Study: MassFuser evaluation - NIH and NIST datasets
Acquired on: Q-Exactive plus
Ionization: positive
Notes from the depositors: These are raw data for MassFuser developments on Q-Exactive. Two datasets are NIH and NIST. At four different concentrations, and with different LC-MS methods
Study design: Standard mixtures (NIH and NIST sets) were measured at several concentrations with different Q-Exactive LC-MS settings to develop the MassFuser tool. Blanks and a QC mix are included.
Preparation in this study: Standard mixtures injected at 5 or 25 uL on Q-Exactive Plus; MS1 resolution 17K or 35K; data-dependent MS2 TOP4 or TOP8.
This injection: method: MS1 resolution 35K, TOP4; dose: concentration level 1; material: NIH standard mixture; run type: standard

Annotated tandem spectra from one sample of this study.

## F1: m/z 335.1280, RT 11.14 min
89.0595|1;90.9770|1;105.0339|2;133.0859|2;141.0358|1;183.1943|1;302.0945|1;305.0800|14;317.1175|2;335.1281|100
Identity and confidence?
Composition C21H19O4+; not identified further. (p = 1.00).
Fragment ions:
- 335.1281 C21H19O4+ (precursor)
- 317.1175 C21H17O3+
- 305.0800 C19H13O4+
- 105.0339 C7H5O+

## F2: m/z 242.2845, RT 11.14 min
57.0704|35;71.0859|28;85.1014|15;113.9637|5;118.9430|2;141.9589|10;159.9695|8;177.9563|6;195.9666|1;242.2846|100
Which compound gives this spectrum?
Composition C16H36N+; not identified further. (p = 1.00).
Fragment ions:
- 242.2846 C16H36N+ (precursor)
- 85.1014 C6H13+
- 71.0859 C5H11+
- 57.0704 C4H9+

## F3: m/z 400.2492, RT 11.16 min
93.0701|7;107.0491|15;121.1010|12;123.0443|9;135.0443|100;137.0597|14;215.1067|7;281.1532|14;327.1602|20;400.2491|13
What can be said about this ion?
Composition C24H34NO4+; not identified further. Likely class: Benzodioxoles. (p = 0.99).
Fragment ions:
- 400.2491 C24H34NO4+ (precursor)
- 327.1602 C20H23O4+
- 281.1532 C19H21O2+
- 215.1067 C14H15O2+
- 137.0597 C8H9O2+
- 135.0443 C8H7O2+
- 123.0443 C7H7O2+
- 121.1010 C9H13+
- 107.0491 C7H7O+
- 93.0701 C7H9+

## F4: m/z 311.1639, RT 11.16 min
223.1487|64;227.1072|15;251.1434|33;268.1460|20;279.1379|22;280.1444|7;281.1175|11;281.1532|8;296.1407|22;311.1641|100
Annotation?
Composition C20H23O3+; not identified further. (p = 0.99).
Fragment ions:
- 311.1641 C20H23O3+ (precursor)
- 296.1407 C19H20O3+•
- 281.1532 C19H21O2+
- 281.1175 C18H17O3+
- 279.1379 C19H19O2+
- 268.1460 C18H20O2+•
- 251.1434 C18H19O+
- 227.1072 C15H15O2+
- 223.1487 C17H19+

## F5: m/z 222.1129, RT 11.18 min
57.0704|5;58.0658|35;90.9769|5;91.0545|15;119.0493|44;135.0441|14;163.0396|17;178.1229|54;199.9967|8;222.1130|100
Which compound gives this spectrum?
Composition C12H16NO3+; not identified further. (p = 1.00).
Structure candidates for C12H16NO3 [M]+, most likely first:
- C[N+](C)(C)CC(=O)c1ccc(C(=O)O)cc1 (in silico) (9%)
- C[N+](C)(C)C(C(=O)O)C(=O)c1ccccc1 (in silico) (7%)
- something else (84%)
Fragment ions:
- 222.1130 C12H16NO3+ (precursor)
- 178.1229 C11H16NO+
- 163.0396 C9H7O3+
- 135.0441 C8H7O2+
- 119.0493 C8H7O+
- 91.0545 C7H7+
- 58.0658 C3H8N+
- 57.0704 C4H9+

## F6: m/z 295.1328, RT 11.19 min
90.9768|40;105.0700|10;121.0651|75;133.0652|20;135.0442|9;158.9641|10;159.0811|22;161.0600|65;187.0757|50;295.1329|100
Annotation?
Level 3: C19H18O3 | [M+H]+ | 1,5-bis(4-methoxyphenyl)penta-1,4-dien-3-one or isomer | COc1ccc(C=CC(=O)C=Cc2ccc(OC)cc2)cc1.
Fragment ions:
- 295.1329 C19H19O3+ (precursor)
- 187.0757 C12H11O2+
- 161.0600 C10H9O2+
- 159.0811 C11H11O+
- 135.0442 C8H7O2+
- 133.0652 C9H9O+
- 121.0651 C8H9O+
- 105.0700 C8H9+

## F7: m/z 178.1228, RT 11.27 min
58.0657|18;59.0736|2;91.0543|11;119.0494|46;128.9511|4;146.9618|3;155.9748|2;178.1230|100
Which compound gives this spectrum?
Composition C11H16NO+; not identified further. (p = 1.00).
Structure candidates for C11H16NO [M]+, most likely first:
- (3-formylphenyl)methyl-trimethylazanium, C[N+](C)(C)Cc1cccc(C=O)c1 (34%)
- (2-formylphenyl)methyl-trimethylazanium, C[N+](C)(C)Cc1ccccc1C=O (27%)
- trimethyl(phenacyl)azanium, C[N+](C)(C)CC(=O)c1ccccc1 (16%)
- (4-formylphenyl)methyl-trimethylazanium, C[N+](C)(C)Cc1ccc(C=O)cc1 (4%)
- something else (19%)
Fragment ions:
- 178.1230 C11H16NO+ (precursor)
- 119.0494 C8H7O+
- 91.0543 C7H7+
- 58.0657 C3H8N+

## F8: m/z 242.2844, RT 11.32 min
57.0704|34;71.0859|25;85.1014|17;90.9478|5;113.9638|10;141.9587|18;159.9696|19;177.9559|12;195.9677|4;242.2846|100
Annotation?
Composition C16H36N+; not identified further. (p = 1.00).
Fragment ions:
- 242.2846 C16H36N+ (precursor)
- 85.1014 C6H13+
- 71.0859 C5H11+
- 57.0704 C4H9+

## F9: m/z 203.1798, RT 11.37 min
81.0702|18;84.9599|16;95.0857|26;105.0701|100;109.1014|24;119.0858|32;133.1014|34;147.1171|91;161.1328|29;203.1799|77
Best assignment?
Composition C15H23+; not identified further. (p = 1.00).
Fragment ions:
- 203.1799 C15H23+ (precursor)
- 161.1328 C12H17+
- 147.1171 C11H15+
- 133.1014 C10H13+
- 119.0858 C9H11+
- 109.1014 C8H13+
- 105.0701 C8H9+
- 95.0857 C7H11+
- 81.0702 C6H9+

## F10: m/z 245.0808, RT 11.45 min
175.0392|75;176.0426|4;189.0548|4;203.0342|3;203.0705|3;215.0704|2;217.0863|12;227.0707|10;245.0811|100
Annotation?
Composition C14H13O4+; not identified further. (p = 1.00).
Fragment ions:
- 245.0811 C14H13O4+ (precursor)
- 227.0707 C14H11O3+
- 217.0863 C13H13O3+
- 203.0342 C11H7O4+
- 189.0548 C11H9O3+
- 175.0392 C10H7O3+

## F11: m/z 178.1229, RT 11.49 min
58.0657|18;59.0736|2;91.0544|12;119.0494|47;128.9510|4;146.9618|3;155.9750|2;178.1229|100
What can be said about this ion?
Composition C11H16NO+; not identified further. Likely class: Benzene and substituted derivatives. (p = 1.00).
Structure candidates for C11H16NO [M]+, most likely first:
- (3-formylphenyl)methyl-trimethylazanium, C[N+](C)(C)Cc1cccc(C=O)c1 (34%)
- (2-formylphenyl)methyl-trimethylazanium, C[N+](C)(C)Cc1ccccc1C=O (27%)
- trimethyl(phenacyl)azanium, C[N+](C)(C)CC(=O)c1ccccc1 (16%)
- (4-formylphenyl)methyl-trimethylazanium, C[N+](C)(C)Cc1ccc(C=O)cc1 (4%)
- something else (19%)
Fragment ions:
- 178.1229 C11H16NO+ (precursor)
- 119.0494 C8H7O+
- 91.0544 C7H7+
- 58.0657 C3H8N+

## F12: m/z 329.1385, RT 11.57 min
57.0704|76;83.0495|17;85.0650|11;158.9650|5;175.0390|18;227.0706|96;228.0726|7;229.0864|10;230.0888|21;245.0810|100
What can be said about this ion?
Composition C19H21O5+; not identified further. (p = 0.99).
Fragment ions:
- 245.0810 C14H13O4+
- 229.0864 C14H13O3+
- 227.0706 C14H11O3+
- 175.0390 C10H7O3+
- 85.0650 C5H9O+
- 83.0495 C5H7O+
- 57.0704 C4H9+

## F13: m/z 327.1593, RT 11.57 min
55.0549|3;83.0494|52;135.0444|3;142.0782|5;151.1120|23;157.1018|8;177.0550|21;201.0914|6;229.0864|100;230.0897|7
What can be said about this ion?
Composition C20H23O4+; not identified further. (p = 1.00).
Fragment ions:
- 229.0864 C14H13O3+
- 201.0914 C13H13O2+
- 177.0550 C10H9O3+
- 157.1018 C12H13+
- 151.1120 C10H15O+
- 83.0494 C5H7O+

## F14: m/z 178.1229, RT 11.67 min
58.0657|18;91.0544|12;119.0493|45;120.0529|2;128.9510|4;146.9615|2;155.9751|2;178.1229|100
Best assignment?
Composition C11H16NO+; not identified further. (p = 1.00).
Structure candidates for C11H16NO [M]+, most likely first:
- (3-formylphenyl)methyl-trimethylazanium, C[N+](C)(C)Cc1cccc(C=O)c1 (18%)
- (2-formylphenyl)methyl-trimethylazanium, C[N+](C)(C)Cc1ccccc1C=O (18%)
- trimethyl(phenacyl)azanium, C[N+](C)(C)CC(=O)c1ccccc1 (16%)
- (4-formylphenyl)methyl-trimethylazanium, C[N+](C)(C)Cc1ccc(C=O)cc1 (4%)
- something else (44%)
Fragment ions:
- 178.1229 C11H16NO+ (precursor)
- 119.0493 C8H7O+
- 91.0544 C7H7+
- 58.0657 C3H8N+

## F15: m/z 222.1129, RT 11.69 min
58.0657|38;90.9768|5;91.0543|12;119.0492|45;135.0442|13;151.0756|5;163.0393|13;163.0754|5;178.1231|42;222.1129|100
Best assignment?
Composition C12H16NO3+; not identified further. (p = 1.00).
Structure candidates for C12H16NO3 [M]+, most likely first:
- C[N+](C)(C)CC(=O)c1ccc(C(=O)O)cc1 (in silico) (9%)
- C[N+](C)(C)C(C(=O)O)C(=O)c1ccccc1 (in silico) (7%)
- something else (84%)
Fragment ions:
- 222.1129 C12H16NO3+ (precursor)
- 178.1231 C11H16NO+
- 163.0754 C10H11O2+
- 163.0393 C9H7O3+
- 151.0756 C9H11O2+
- 135.0442 C8H7O2+
- 119.0492 C8H7O+
- 91.0543 C7H7+
- 58.0657 C3H8N+

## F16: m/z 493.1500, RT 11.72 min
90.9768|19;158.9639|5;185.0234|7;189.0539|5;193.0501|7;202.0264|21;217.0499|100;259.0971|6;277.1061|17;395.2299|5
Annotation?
Unassigned.

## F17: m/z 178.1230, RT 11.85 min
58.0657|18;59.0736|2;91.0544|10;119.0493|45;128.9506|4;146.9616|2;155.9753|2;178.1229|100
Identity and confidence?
Composition C11H16NO+; not identified further. (p = 1.00).
Structure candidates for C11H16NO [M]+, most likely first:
- (3-formylphenyl)methyl-trimethylazanium, C[N+](C)(C)Cc1cccc(C=O)c1 (18%)
- (2-formylphenyl)methyl-trimethylazanium, C[N+](C)(C)Cc1ccccc1C=O (18%)
- trimethyl(phenacyl)azanium, C[N+](C)(C)CC(=O)c1ccccc1 (16%)
- (4-formylphenyl)methyl-trimethylazanium, C[N+](C)(C)Cc1ccc(C=O)cc1 (4%)
- something else (44%)
Fragment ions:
- 178.1229 C11H16NO+ (precursor)
- 119.0493 C8H7O+
- 91.0544 C7H7+
- 58.0657 C3H8N+

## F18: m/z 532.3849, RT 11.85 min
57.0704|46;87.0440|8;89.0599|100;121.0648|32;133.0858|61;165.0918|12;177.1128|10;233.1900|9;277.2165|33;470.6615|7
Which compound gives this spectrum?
Composition C28H54NO8+; not identified further. (p = 1.00).
Fragment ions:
- 277.2165 C18H29O2+
- 233.1900 C16H25O+
- 165.0918 C10H13O2+
- 121.0648 C8H9O+
- 87.0440 C4H7O2+
- 57.0704 C4H9+

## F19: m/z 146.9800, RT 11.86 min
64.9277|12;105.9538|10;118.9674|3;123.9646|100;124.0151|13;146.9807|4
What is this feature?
No annotation.

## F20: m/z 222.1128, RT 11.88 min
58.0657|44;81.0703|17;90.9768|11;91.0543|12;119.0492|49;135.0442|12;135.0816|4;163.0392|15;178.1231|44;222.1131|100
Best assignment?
Composition C12H16NO3+; not identified further. (p = 1.00).
Structure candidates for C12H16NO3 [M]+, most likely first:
- C[N+](C)(C)CC(=O)c1ccc(C(=O)O)cc1 (in silico) (9%)
- C[N+](C)(C)C(C(=O)O)C(=O)c1ccccc1 (in silico) (7%)
- something else (84%)
Fragment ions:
- 222.1131 C12H16NO3+ (precursor)
- 178.1231 C11H16NO+
- 163.0392 C9H7O3+
- 135.0442 C8H7O2+
- 119.0492 C8H7O+
- 91.0543 C7H7+
- 81.0703 C6H9+
- 58.0657 C3H8N+
